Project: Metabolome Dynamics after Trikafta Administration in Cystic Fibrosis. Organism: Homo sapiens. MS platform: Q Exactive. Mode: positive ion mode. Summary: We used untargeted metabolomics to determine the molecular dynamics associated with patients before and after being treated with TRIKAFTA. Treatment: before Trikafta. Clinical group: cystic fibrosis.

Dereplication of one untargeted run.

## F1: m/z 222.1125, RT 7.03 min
222.1123 | 100 C12H16NO3+ (precursor)
178.1224 | 35 C11H16NO+ (loss of CO2)
163.0389 | 14 C9H7O3+ (loss of C3H9N)
135.0439 | 33 C8H7O2+ (loss of C4H9NO)
119.0493 | 40 C8H7O+
118.0412 | 14 C8H6O+•
107.0494 | 9 C7H7O+
91.0541 | 34 C7H7+
59.0731 | 7
58.0653 | 56 C3H8N+
The ion is C12H16NO3+.

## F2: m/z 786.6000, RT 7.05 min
786.6017 | 7 C44H85NO8P+ (precursor)
184.0732 | 100 C5H15NO4P+
124.9998 | 25 C2H6O4P+
104.1067 | 2
98.9840 | 3
86.0964 | 32 C5H12N+
71.0729 | 2
60.0810 | 7 C3H10N+
PC 36:2, C44H84NO8P, [M+H]+; phosphatidylcholine by its class-specific fragments.

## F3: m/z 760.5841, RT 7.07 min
760.5839 | 6 C42H83NO8P+ (precursor)
184.0732 | 100 C5H15NO4P+
124.9998 | 21 C2H6O4P+
104.1069 | 2
98.9841 | 2
86.0964 | 33 C5H12N+
71.0729 | 3
60.0809 | 7 C3H10N+
PC 34:1, C42H82NO8P, [M+H]+; phosphatidylcholine by its class-specific fragments.

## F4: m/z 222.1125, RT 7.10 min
222.1123 | 100 C12H16NO3+ (precursor)
178.1223 | 41 C11H16NO+ (loss of CO2)
163.0387 | 16 C9H7O3+ (loss of C3H9N)
135.0439 | 37 C8H7O2+ (loss of C4H9NO)
119.0492 | 50 C8H7O+
118.0408 | 25 C8H6O+•
107.0490 | 10 C7H7O+
91.0542 | 38 C7H7+
59.0730 | 7
58.0653 | 59 C3H8N+
The ion is C12H16NO3+.

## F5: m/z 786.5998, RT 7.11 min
786.5967 | 6 C44H85NO8P+ (precursor)
184.0732 | 100 C5H15NO4P+
124.9997 | 19 C2H6O4P+
104.1069 | 3
98.9842 | 2
86.0964 | 28 C5H12N+
71.0729 | 2
60.0809 | 6 C3H10N+
[M+H]+ of PC 36:2, C44H84NO8P (rule-based lipid annotation). Sum composition; the individual chains are not resolved.

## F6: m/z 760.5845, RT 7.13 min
760.5834 | 5 C42H83NO8P+ (precursor)
184.0732 | 100 C5H15NO4P+
124.9997 | 23 C2H6O4P+
104.1068 | 2
98.9839 | 2
86.0963 | 36 C5H12N+
71.0729 | 3
60.0809 | 7 C3H10N+
[M+H]+ of PC 34:1, C42H82NO8P (rule-based lipid annotation). Sum composition; the individual chains are not resolved.

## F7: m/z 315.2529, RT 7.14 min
259.1903 | 45 C14H27O4+ (piece *OC(=O)CCCCCCCCC(=O)OCCCC)
203.1278 | 100 C10H19O4+
139.1119 | 47 C9H15O+
121.1013 | 39 C9H13+
107.0853 | 13 C8H11+
97.1011 | 21 C7H13+
97.0647 | 12 C6H9O+
93.0699 | 22 C7H9+
81.0698 | 25 C6H9+
69.0699 | 24 C5H9+
[M+H]+ of Dibutyl sebacate (C18H34O4); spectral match. CCCCOC(=O)CCCCCCCCC(=O)OCCCC

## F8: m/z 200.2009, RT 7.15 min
200.2007 | 100 C12H26NO+ (precursor)
144.1383 | 12 C8H18NO+ (loss of C4H8)
130.1589 | 22 C8H20N+ (loss of C4H6O)
88.0756 | 13 C4H10NO+
82.9215 | 5
71.0490 | 7 C4H7O+
57.0700 | 5 C4H9+
Likely formula C12H25NO ([M+H]+, ion C12H26NO+).
Structure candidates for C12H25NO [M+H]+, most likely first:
N,N-dibutylbutanamide, CCCCN(CCCC)C(=O)CCC (47%)
other (53%)

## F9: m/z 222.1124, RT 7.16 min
222.1123 | 100 C12H16NO3+ (precursor)
178.1226 | 40 C11H16NO+ (loss of CO2)
163.0390 | 16 C9H7O3+ (loss of C3H9N)
135.0440 | 36 C8H7O2+ (loss of C4H9NO)
119.0490 | 47 C8H7O+
118.0411 | 15 C8H6O+•
107.0489 | 10 C7H7O+
91.0542 | 46 C7H7+
59.0731 | 4
58.0653 | 58 C3H8N+
The ion is C12H16NO3+.

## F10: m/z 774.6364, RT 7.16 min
774.6328 | 9 C44H89NO7P+ (precursor)
404.7078 | 4
213.8702 | 3
184.0732 | 100 C5H15NO4P+
124.9995 | 18 C2H6O4P+
86.0964 | 31 C5H12N+
60.0808 | 6 C3H10N+
ether phosphatidylcholine; PC O-36:1; C44H88NO7P; [M+H]+.

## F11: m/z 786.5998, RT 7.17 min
786.5939 | 5 C44H85NO8P+ (precursor)
184.0733 | 100 C5H15NO4P+
124.9998 | 20 C2H6O4P+
104.1066 | 2
98.9842 | 2
86.0964 | 33 C5H12N+
71.0729 | 3
60.0810 | 9 C3H10N+
[M+H]+ of PC 36:2, C44H84NO8P (rule-based lipid annotation).

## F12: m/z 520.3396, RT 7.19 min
520.3394 | 5 C26H51NO7P+ (precursor)
502.3273 | 1
184.0732 | 100 C5H15NO4P+
124.9998 | 20 C2H6O4P+
104.1069 | 3
98.9840 | 2
86.0964 | 30 C5H12N+
71.0728 | 2
60.0810 | 6 C3H10N+
Lipid: LPC 18:2 (C26H50NO7P, [M+H]+).

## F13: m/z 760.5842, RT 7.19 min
760.5829 | 7 C42H83NO8P+ (precursor)
184.0732 | 100 C5H15NO4P+
124.9997 | 14 C2H6O4P+
104.1069 | 2
98.9840 | 2
86.0963 | 25 C5H12N+
71.0729 | 2
60.0810 | 5 C3H10N+
Level 3: PC 34:1 | C42H82NO8P | [M+H]+.

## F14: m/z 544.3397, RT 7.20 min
544.3390 | 4 C28H51NO7P+ (precursor)
526.3295 | 1
184.0733 | 100 C5H15NO4P+
124.9998 | 24 C2H6O4P+
104.1070 | 4 C5H14NO+
98.9841 | 3
86.0964 | 35 C5H12N+
71.0730 | 3
60.0810 | 7 C3H10N+
LPC 20:4, C28H50NO7P, [M+H]+; lysophosphatidylcholine by its class-specific fragments.

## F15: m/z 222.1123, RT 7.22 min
222.1125 | 100 C12H16NO3+ (precursor)
178.1228 | 31 C11H16NO+ (loss of CO2)
163.0392 | 19 C9H7O3+ (loss of C3H9N)
135.0440 | 32 C8H7O2+ (loss of C4H9NO)
119.0492 | 51 C8H7O+
118.0412 | 16 C8H6O+•
107.0491 | 9 C7H7O+
91.0541 | 38 C7H7+
59.0730 | 7
58.0654 | 56 C3H8N+
The ion is C12H16NO3+.

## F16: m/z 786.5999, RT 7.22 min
786.6003 | 6 C44H85NO8P+ (precursor)
184.0732 | 100 C5H15NO4P+
124.9998 | 21 C2H6O4P+
104.1069 | 2
98.9841 | 2
86.0963 | 33 C5H12N+
71.0730 | 3
60.0809 | 7 C3H10N+
Lipid: PC 36:2 (C44H84NO8P, [M+H]+).

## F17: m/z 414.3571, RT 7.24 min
414.3565 | 46 C24H48NO4+ (precursor)
355.2842 | 6 C21H39O4+ (loss of C3H9N)
276.3018 | 4
135.0115 | 4
128.1027 | 3
126.9065 | 4
97.8969 | 3
85.0284 | 100 C4H5O2+
60.0810 | 11 C3H10N+
[M+H]+ of CAR 17:0, C24H47NO4 (rule-based lipid annotation).

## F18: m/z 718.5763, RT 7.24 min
718.5660 | 4 C40H81NO7P+ (precursor)
684.4150 | 3
636.6888 | 3
184.0732 | 100 C5H15NO4P+
155.9850 | 3
124.9995 | 18 C2H6O4P+
104.1068 | 3
95.9161 | 3
86.0964 | 27 C5H12N+
60.0809 | 4 C3H10N+
[M+H]+ of PC O-32:1, C40H80NO7P (rule-based lipid annotation).

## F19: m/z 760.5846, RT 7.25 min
760.5835 | 6 C42H83NO8P+ (precursor)
184.0732 | 100 C5H15NO4P+
124.9997 | 20 C2H6O4P+
104.1068 | 2
98.9839 | 2
86.0963 | 31 C5H12N+
71.0729 | 2
60.0809 | 6 C3H10N+
Level 3: PC 34:1 | C42H82NO8P | [M+H]+.

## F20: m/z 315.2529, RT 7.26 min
259.1897 | 44 C14H27O4+ (piece *OC(=O)CCCCCCCCC(=O)OCCCC)
203.1277 | 100 C10H19O4+
139.1118 | 53 C9H15O+
121.1014 | 43 C9H13+
97.1013 | 15 C7H13+
97.0649 | 13 C6H9O+
95.0855 | 12 C7H11+
93.0697 | 17 C7H9+
81.0698 | 21 C6H9+
69.0698 | 31 C5H9+
Neutral formula C18H34O4 ([M+H]+); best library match Dibutyl sebacate, SMILES CCCCOC(=O)CCCCCCCCC(=O)OCCCC. Belongs to Lipids and lipid-like molecules / Fatty Acyls.

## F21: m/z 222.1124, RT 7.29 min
222.1122 | 100 C12H16NO3+ (precursor)
178.1227 | 29 C11H16NO+ (loss of CO2)
163.0388 | 19 C9H7O3+ (loss of C3H9N)
135.0439 | 42 C8H7O2+ (loss of C4H9NO)
119.0492 | 46 C8H7O+
118.0414 | 12 C8H6O+•
107.0490 | 11 C7H7O+
91.0542 | 41 C7H7+
59.0731 | 7
58.0654 | 45 C3H8N+
The ion is C12H16NO3+.

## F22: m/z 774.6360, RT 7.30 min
774.6287 | 5 C44H89NO7P+ (precursor)
744.4427 | 3
651.3359 | 3
184.0733 | 100 C5H15NO4P+
138.8662 | 3
124.9998 | 26 C2H6O4P+
86.0964 | 41 C5H12N+
71.0729 | 5
64.0234 | 3
60.0809 | 8 C3H10N+
[M+H]+ of PC O-36:1, C44H88NO7P (rule-based lipid annotation).

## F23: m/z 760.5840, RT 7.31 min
760.5837 | 6 C42H83NO8P+ (precursor)
184.0732 | 100 C5H15NO4P+
124.9998 | 21 C2H6O4P+
104.1070 | 3
98.9840 | 3
86.0964 | 33 C5H12N+
71.0729 | 3
60.0810 | 7 C3H10N+
phosphatidylcholine; PC 34:1; C42H82NO8P; [M+H]+.

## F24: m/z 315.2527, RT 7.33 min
259.1903 | 44 C14H27O4+ (loss of C4H8)
203.1275 | 100 C10H19O4+
139.1115 | 50 C9H15O+
121.1012 | 59 C9H13+
93.0699 | 24 C7H9+
81.0698 | 29 C6H9+
71.0856 | 22 C5H11+
69.0697 | 37 C5H9+
62.0602 | 31
57.0701 | 81 C4H9+
Likely formula C18H34O4 ([M+H]+, ion C18H35O4+).
Structure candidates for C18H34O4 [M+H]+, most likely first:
Dibutyl sebacate, CCCCOC(=O)CCCCCCCCC(=O)OCCCC (24%)
10-octoxy-10-oxodecanoic acid, CCCCCCCCOC(=O)CCCCCCCCC(=O)O (6%)
bis(2-methylpropyl) decanedioate, CC(C)COC(=O)CCCCCCCCC(=O)OCC(C)C (6%)
1-O-butyl 10-O-(2-methylpropyl) decanedioate, CCCCOC(=O)CCCCCCCCC(=O)OCC(C)C (3%)
other (61%)

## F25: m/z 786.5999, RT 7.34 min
786.5995 | 6 C44H85NO8P+ (precursor)
184.0732 | 100 C5H15NO4P+
124.9998 | 21 C2H6O4P+
104.1069 | 3
98.9840 | 2
86.0963 | 32 C5H12N+
71.0729 | 3
60.0809 | 7 C3H10N+
PC 36:2, C44H84NO8P, [M+H]+; phosphatidylcholine by its class-specific fragments.

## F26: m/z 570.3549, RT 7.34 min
570.3590 | 3 C30H53NO7P+ (precursor)
383.1362 | 1
184.0732 | 100 C5H15NO4P+
163.1567 | 1
124.9996 | 19 C2H6O4P+
98.9842 | 2
86.0964 | 29 C5H12N+
71.0730 | 2
60.0809 | 7 C3H10N+
52.9943 | 1
The ion is C30H53NO7P+. Class: Glycerophospholipids.

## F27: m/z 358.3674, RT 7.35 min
358.3672 | 100 C22H48NO2+ (precursor)
340.3567 | 6 C22H46NO+ (loss of H2O)
287.1110 | 4
176.0263 | 4
106.0864 | 5
88.0756 | 15
71.0854 | 4 C5H11+
70.0651 | 10
66.9993 | 3
57.0702 | 9 C4H9+
The ion is C22H48NO2+.

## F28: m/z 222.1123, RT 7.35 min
222.1120 | 100 C12H16NO3+ (precursor)
178.1224 | 33 C11H16NO+ (loss of CO2)
163.0384 | 13 C9H7O3+ (loss of C3H9N)
135.0439 | 38 C8H7O2+ (loss of C4H9NO)
119.0492 | 52 C8H7O+
118.0411 | 15 C8H6O+•
107.0490 | 10 C7H7O+
91.0541 | 40 C7H7+
59.0731 | 7
58.0653 | 49 C3H8N+
The ion is C12H16NO3+.

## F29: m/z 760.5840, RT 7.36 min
760.5836 | 6 C42H83NO8P+ (precursor)
184.0731 | 100 C5H15NO4P+
124.9997 | 21 C2H6O4P+
104.1069 | 2
98.9840 | 2
86.0963 | 33 C5H12N+
71.0729 | 3
60.0809 | 7 C3H10N+
Fragments are those of a phosphatidylcholine. Mass fits PC 34:1, C42H82NO8P, as [M+H]+. Only the total of carbons and double bonds is known.

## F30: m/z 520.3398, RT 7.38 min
520.3398 | 45 C26H51NO7P+ (precursor)
502.3258 | 11
312.2502 | 6
189.1835 | 6
184.0732 | 96 C5H15NO4P+
124.9998 | 27 C2H6O4P+
104.1070 | 100 C5H14NO+
91.0340 | 7
86.0963 | 54 C5H12N+
60.0809 | 22 C3H10N+
LPC 18:2, C26H50NO7P, [M+H]+; lysophosphatidylcholine by its class-specific fragments.
